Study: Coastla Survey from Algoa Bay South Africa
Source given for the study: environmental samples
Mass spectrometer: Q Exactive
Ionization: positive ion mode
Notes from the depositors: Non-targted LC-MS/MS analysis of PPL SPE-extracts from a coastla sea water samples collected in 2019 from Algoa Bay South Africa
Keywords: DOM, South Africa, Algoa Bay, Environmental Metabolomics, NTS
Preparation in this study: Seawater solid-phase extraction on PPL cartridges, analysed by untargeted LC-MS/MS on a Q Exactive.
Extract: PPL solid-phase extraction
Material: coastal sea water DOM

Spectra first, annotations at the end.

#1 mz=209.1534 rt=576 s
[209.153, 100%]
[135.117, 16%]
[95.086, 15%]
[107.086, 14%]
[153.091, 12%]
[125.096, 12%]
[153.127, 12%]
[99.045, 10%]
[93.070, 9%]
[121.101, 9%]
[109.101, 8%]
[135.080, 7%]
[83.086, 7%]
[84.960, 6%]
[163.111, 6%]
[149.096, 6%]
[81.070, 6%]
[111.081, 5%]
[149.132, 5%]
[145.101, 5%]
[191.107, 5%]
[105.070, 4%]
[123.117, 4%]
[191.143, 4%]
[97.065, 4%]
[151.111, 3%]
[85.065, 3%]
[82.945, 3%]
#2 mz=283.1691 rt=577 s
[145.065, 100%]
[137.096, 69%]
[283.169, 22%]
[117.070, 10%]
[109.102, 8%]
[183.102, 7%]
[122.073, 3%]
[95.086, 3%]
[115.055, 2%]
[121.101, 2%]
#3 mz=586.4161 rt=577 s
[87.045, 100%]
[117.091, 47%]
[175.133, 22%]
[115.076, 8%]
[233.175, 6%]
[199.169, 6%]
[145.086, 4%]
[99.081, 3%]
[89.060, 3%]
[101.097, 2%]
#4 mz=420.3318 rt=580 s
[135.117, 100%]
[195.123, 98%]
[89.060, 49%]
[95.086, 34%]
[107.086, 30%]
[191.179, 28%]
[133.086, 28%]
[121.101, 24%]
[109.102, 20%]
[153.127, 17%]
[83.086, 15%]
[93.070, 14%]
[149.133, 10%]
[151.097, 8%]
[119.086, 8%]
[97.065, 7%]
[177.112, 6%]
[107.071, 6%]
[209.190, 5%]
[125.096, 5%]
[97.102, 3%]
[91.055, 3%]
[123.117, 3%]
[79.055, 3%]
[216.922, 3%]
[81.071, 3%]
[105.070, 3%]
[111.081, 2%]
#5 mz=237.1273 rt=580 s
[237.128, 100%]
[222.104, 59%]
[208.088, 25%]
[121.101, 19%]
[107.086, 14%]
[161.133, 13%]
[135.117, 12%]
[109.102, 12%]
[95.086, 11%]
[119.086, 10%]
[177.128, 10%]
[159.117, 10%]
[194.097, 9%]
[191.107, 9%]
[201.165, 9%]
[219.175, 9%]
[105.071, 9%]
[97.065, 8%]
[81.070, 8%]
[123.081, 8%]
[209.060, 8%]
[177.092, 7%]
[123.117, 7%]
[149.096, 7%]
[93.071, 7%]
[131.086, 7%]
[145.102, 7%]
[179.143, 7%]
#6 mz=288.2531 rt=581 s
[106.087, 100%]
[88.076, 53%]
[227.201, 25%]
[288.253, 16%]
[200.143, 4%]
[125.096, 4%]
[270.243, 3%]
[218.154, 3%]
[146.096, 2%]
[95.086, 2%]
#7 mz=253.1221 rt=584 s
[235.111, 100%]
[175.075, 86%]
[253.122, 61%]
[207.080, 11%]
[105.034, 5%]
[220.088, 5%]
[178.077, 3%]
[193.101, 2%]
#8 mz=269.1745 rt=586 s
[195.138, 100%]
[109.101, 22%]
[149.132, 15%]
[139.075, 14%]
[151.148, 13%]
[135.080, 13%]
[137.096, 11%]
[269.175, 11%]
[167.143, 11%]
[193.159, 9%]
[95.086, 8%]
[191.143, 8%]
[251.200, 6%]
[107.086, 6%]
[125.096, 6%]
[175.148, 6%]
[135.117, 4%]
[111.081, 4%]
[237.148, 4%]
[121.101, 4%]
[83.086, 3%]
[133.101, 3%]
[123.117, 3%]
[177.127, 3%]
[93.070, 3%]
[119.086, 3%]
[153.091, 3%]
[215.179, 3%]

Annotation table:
1 (209.1534): Ion formula C13H21O2+; adduct and structure open.
2 (283.1691): Ion formula C19H23O2+; adduct and structure open.
3 (586.4161): Main product ions: 117.091 C6H13O2+, 87.045 C4H7O2+. C28H60NO11+; most likely C28H56O11 as [M+NH4]+. No structure assigned.
4 (420.3318): C22H46NO6+; most likely C22H42O6 as [M+NH4]+. No structure assigned.
5 (237.1273): Tentative composition C17H17O+.
6 (288.2531): [M+H]+ of C16H33NO3: Lauryl diethanolamide, CCCCCCCCCCCC(=O)N(CCO)CCO, or an isomer much like it.
Possible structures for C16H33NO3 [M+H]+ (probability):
- Lauryl diethanolamide, CCCCCCCCCCCC(=O)N(CCO)CCO 16%
- none of these 84%
7 (253.1221): C17H17O2+; most likely C17H16O2 as [M+H]+. No structure assigned.
8 (269.1745): C15H25O4+; most likely C15H24O4 as [M+H]+. No structure assigned.
